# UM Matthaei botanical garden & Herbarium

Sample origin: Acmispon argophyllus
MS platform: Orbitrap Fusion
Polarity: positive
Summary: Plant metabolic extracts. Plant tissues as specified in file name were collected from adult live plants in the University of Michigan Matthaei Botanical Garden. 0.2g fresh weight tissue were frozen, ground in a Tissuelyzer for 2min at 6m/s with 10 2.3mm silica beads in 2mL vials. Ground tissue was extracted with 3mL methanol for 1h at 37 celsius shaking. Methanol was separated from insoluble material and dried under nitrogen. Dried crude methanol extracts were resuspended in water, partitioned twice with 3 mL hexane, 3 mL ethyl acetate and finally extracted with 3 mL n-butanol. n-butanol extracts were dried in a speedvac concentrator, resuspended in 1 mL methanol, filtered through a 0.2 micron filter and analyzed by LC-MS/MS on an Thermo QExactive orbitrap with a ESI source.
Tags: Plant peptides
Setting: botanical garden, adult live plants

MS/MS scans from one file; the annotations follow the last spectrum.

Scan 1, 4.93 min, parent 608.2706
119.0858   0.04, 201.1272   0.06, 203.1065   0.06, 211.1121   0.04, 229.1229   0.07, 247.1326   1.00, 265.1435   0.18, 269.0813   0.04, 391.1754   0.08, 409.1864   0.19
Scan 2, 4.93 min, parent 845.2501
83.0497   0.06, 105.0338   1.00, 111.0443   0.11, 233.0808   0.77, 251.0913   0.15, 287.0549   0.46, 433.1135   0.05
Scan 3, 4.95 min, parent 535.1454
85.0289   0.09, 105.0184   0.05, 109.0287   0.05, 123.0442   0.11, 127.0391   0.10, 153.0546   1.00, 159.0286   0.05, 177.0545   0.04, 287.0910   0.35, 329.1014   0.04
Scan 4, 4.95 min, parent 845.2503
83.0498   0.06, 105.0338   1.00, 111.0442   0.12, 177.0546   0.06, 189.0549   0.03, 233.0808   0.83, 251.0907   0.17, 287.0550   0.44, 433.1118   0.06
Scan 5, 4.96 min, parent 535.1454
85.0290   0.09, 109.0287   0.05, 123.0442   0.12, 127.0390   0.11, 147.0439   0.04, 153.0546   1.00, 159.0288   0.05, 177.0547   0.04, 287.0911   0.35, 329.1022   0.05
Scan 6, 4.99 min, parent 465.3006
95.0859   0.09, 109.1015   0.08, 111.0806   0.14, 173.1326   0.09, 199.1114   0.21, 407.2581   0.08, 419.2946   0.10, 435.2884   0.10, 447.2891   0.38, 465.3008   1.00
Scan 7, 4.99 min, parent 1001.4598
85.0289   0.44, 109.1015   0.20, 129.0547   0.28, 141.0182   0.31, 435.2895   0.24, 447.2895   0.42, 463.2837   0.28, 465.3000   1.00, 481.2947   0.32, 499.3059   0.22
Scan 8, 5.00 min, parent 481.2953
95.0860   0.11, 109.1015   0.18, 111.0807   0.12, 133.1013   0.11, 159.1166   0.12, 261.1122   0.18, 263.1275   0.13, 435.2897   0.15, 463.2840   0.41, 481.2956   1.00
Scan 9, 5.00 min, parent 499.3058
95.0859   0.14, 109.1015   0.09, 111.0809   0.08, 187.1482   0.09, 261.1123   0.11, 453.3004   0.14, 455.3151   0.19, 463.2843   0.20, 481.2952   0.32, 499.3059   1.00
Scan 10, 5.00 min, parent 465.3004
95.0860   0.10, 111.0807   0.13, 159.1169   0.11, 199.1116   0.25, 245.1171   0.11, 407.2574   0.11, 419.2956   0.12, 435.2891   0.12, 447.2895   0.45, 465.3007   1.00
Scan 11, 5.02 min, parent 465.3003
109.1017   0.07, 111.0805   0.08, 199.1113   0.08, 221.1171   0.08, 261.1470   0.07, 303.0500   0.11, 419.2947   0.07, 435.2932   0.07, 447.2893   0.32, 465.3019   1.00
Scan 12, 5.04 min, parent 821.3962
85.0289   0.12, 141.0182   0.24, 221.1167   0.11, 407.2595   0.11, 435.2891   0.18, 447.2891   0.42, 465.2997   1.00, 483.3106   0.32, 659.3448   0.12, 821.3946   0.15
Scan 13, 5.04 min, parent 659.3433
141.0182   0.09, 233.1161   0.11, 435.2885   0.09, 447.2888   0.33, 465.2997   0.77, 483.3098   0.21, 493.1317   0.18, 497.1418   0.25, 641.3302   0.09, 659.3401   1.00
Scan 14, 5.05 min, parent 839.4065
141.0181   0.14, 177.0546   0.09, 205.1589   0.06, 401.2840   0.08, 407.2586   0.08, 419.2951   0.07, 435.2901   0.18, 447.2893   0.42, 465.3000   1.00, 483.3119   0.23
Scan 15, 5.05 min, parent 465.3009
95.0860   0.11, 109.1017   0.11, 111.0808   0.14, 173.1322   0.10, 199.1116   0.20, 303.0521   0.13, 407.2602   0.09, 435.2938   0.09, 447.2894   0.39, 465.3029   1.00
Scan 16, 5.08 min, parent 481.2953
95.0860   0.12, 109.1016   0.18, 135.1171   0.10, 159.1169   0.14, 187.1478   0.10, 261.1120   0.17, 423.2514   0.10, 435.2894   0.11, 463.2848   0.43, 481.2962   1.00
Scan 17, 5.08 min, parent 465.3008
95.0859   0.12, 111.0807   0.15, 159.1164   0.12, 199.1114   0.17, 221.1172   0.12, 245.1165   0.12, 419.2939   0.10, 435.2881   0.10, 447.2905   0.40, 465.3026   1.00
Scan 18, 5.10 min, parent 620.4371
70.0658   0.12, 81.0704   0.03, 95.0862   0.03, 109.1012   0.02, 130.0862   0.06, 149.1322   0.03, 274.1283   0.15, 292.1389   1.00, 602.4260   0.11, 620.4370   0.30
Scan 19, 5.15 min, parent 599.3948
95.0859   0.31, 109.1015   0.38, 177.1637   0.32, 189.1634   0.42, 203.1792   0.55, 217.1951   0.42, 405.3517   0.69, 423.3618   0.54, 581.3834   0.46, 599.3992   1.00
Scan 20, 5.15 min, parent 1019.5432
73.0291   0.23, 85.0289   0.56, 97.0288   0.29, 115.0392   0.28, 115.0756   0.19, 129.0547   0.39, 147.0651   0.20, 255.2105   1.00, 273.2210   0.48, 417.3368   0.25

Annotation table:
1 (608.2706): Ion C30H42NO12+, likely [M+NH4]+ of C30H38O12; structure open.
Assigned peaks: 201.1272 C14H17O+ | 203.1065 C13H15O2+ | 211.1121 C15H15O+ | 229.1229 C15H17O2+ | 247.1326 C15H19O3+ | 265.1435 C15H21O4+ | 391.1754 C21H27O7+ | 409.1864 C21H29O8+
2 (845.2501): Composition C40H45O20+; not identified further. Likely class: Flavonoids.
Assigned peaks: 83.0497 C5H7O+ | 105.0338 C7H5O+ | 111.0443 C6H7O2+ | 233.0808 C13H13O4+ | 251.0913 C13H15O5+ | 287.0549 C15H11O6+ | 433.1135 C21H21O10+
3 (535.1454): Level 3: related to the [M+H]+ ion of Maackiain-3-O-glucosyl-6''-O-malonate, O=C(O)CC(=O)OCC1OC(Oc2ccc3c(c2)OCC2c4cc5c(cc4OC32)OCO5)C(O)C(O)C1O, with +H2 (+2.0157 Da). (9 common, 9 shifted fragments) That gives C25H26O13 ([M+H]+). The link is tentative.
Assigned peaks: 85.0289 C4H5O2+ | 105.0184 C3H5O4+ | 123.0442 C7H7O2+ | 127.0391 C6H7O3+ | 153.0546 C8H9O3+ | 159.0286 C6H7O5+ | 177.0545 C10H9O3+ | 287.0910 C16H15O5+ | 329.1014 C18H17O6+
4 (845.2503): Composition C40H45O20+; not identified further. Likely class: Flavonoids.
Assigned peaks: 83.0498 C5H7O+ | 105.0338 C7H5O+ | 111.0442 C6H7O2+ | 177.0546 C10H9O3+ | 233.0808 C13H13O4+ | 251.0907 C13H15O5+ | 287.0550 C15H11O6+ | 433.1118 C21H21O10+
5 (535.1454): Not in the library, but it fragments like Maackiain-3-O-glucosyl-6''-O-malonate (O=C(O)CC(=O)OCC1OC(Oc2ccc3c(c2)OCC2c4cc5c(cc4OC32)OCO5)C(O)C(O)C1O) offset by +2.0157 = +H2. 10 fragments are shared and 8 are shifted. Ion C25H27O13+, neutral C25H26O13. Treat the relationship as a lead only.
Assigned peaks: 85.0290 C4H5O2+ | 123.0442 C7H7O2+ | 127.0390 C6H7O3+ | 147.0439 C9H7O2+ | 153.0546 C8H9O3+ | 159.0288 C6H7O5+ | 177.0547 C10H9O3+ | 287.0911 C16H15O5+ | 329.1022 C18H17O6+
6 (465.3006): Composition C30H41O4+; not identified further.
Assigned peaks: 95.0859 C7H11+ | 109.1015 C8H13+ | 111.0806 C7H11O+ | 173.1326 C13H17+ | 199.1114 C14H15O+ | 407.2581 C27H35O3+ loss of C3H6O | 419.2946 C29H39O2+ loss of CH2O2 | 435.2884 C29H39O3+ loss of CH2O | 447.2891 C30H39O3+ loss of H2O | 465.3008 precursor
7 (1001.4598): Composition C48H73O22+; not identified further.
Assigned peaks: 85.0289 C4H5O2+ | 109.1015 C8H13+ | 129.0547 C6H9O3+ | 141.0182 C6H5O4+ | 435.2895 C29H39O3+ | 447.2895 C30H39O3+ | 463.2837 C30H39O4+ | 465.3000 C30H41O4+ | 481.2947 C30H41O5+ | 499.3059 C30H43O6+
8 (481.2953): Level 4: C30H41O5+. Co-elutes with 7, which gives this ion as a fragment: possibly formed in the source.
Assigned peaks: 95.0860 C7H11+ | 109.1015 C8H13+ | 111.0807 C7H11O+ | 133.1013 C10H13+ | 159.1166 C12H15+ | 261.1122 C15H17O4+ | 263.1275 C15H19O4+ | 435.2897 C29H39O3+ loss of CH2O2 | 463.2840 C30H39O4+ loss of H2O | 481.2956 precursor
9 (499.3058): Composition C30H43O6+; not identified further.
Assigned peaks: 95.0859 C7H11+ | 109.1015 C8H13+ | 111.0809 C7H11O+ | 187.1482 C14H19+ | 261.1123 C15H17O4+ | 453.3004 C29H41O4+ loss of CH2O2 | 455.3151 C29H43O4+ loss of CO2 | 463.2843 C30H39O4+ loss of 2 H2O | 481.2952 C30H41O5+ loss of H2O | 499.3059 precursor
10 (465.3004): Composition C30H41O4+; not identified further.
Assigned peaks: 95.0860 C7H11+ | 111.0807 C7H11O+ | 159.1169 C12H15+ | 199.1116 C14H15O+ | 245.1171 C15H17O3+ | 407.2574 C27H35O3+ loss of C3H6O | 419.2956 C29H39O2+ loss of CH2O2 | 435.2891 C29H39O3+ loss of CH2O | 447.2895 C30H39O3+ loss of H2O | 465.3007 precursor
11 (465.3003): Composition C30H41O4+; not identified further.
Assigned peaks: 109.1017 C8H13+ | 111.0805 C7H11O+ | 199.1113 C14H15O+ | 221.1171 C13H17O3+ | 419.2947 C29H39O2+ loss of CH2O2 | 447.2893 C30H39O3+ loss of H2O | 465.3019 precursor
12 (821.3962): Composition C42H61O16+; not identified further.
Assigned peaks: 85.0289 C4H5O2+ | 141.0182 C6H5O4+ | 221.1167 C13H17O3+ | 407.2595 C27H35O3+ | 435.2891 C29H39O3+ | 447.2891 C30H39O3+ | 465.2997 C30H41O4+ | 483.3106 C30H43O5+ | 659.3448 C36H51O11+ | 821.3946 precursor
13 (659.3433): Composition C36H51O11+; not identified further.
Assigned peaks: 141.0182 C6H5O4+ | 435.2885 C29H39O3+ | 447.2888 C30H39O3+ | 465.2997 C30H41O4+ | 483.3098 C30H43O5+ | 641.3302 C36H49O10+ loss of H2O | 659.3401 precursor
14 (839.4065): Ion C42H63O17+, likely [M+H]+ of C42H62O17; structure open.
Assigned peaks: 141.0181 C6H5O4+ | 177.0546 C10H9O3+ | 205.1589 C14H21O+ | 401.2840 C29H37O+ | 407.2586 C27H35O3+ | 419.2951 C29H39O2+ | 435.2901 C29H39O3+ | 447.2893 C30H39O3+ | 465.3000 C30H41O4+ | 483.3119 C30H43O5+
15 (465.3009): Composition C30H41O4+; not identified further.
Assigned peaks: 95.0860 C7H11+ | 109.1017 C8H13+ | 111.0808 C7H11O+ | 173.1322 C13H17+ | 199.1116 C14H15O+ | 407.2602 C27H35O3+ loss of C3H6O | 447.2894 C30H39O3+ loss of H2O | 465.3029 precursor
16 (481.2953): Composition C30H41O5+; not identified further.
Assigned peaks: 95.0860 C7H11+ | 109.1016 C8H13+ | 135.1171 C10H15+ | 159.1169 C12H15+ | 187.1478 C14H19+ | 261.1120 C15H17O4+ | 423.2514 C27H35O4+ loss of C3H6O | 435.2894 C29H39O3+ loss of CH2O2 | 463.2848 C30H39O4+ loss of H2O | 481.2962 precursor
17 (465.3008): Composition C30H41O4+; not identified further.
Assigned peaks: 95.0859 C7H11+ | 111.0807 C7H11O+ | 159.1164 C12H15+ | 199.1114 C14H15O+ | 221.1172 C13H17O3+ | 245.1165 C15H17O3+ | 419.2939 C29H39O2+ loss of CH2O2 | 435.2881 C29H39O3+ loss of CH2O | 447.2905 C30H39O3+ loss of H2O | 465.3026 precursor
18 (620.4371): The ion is best explained as C32H62NO10+.
Assigned peaks: 70.0658 C4H8N+ | 130.0862 C6H12NO2+ | 274.1283 C12H20NO6+ | 292.1389 C12H22NO7+ | 602.4260 C32H60NO9+ loss of H2O | 620.4370 precursor
19 (599.3948): C36H54O7, [M+H]+: CC(=O)OCC1(C)C(OC(C)=O)CCC2(C)CC3CCC4C(=CC(=O)C5C(C)(C)C(OC(C)=O)CCC45C)CC3(C)CC21 or an isomer (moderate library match). Alternative with the same formula: CC(=O)OCC1(C)C(OC(C)=O)CCC2(C)CC3CCC4=C(CC(=O)C5C4(C)CCC(OC(C)=O)C5(C)C)CC3(C)CC21. (Organic acids and derivatives > Carboxylic acids and derivatives).
Assigned peaks: 95.0859 C7H11+ | 109.1015 C8H13+ | 177.1637 C13H21+ | 189.1634 C14H21+ | 203.1792 C15H23+ | 217.1951 C16H25+ | 405.3517 C30H45+ | 423.3618 C30H47O+ | 581.3834 C36H53O6+ loss of H2O | 599.3992 precursor
20 (1019.5432): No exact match. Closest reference: Protodioscin, CC(CCC1(O)OC2CC3C4CC=C5CC(OC6OC(CO)C(OC7OC(C)C(O)C(O)C7O)C(O)C6OC6OC(C)C(O)C(O)C6O)CCC5(C)C4CCC3(C)C2C1C)COC1OC(CO)C(O)C(O)C1O ([M+H]+ 1049.5527), shifted by -30.0106 (-CH2O). (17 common, 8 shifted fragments) Ion C50H83O21+, neutral C50H82O21. The link is tentative.
Assigned peaks: 85.0289 C4H5O2+ | 97.0288 C5H5O2+ | 115.0392 C5H7O3+ | 115.0756 C6H11O2+ | 129.0547 C6H9O3+ | 147.0651 C6H11O4+ | 255.2105 C19H27+ | 273.2210 C19H29O+ | 417.3368 C27H45O3+
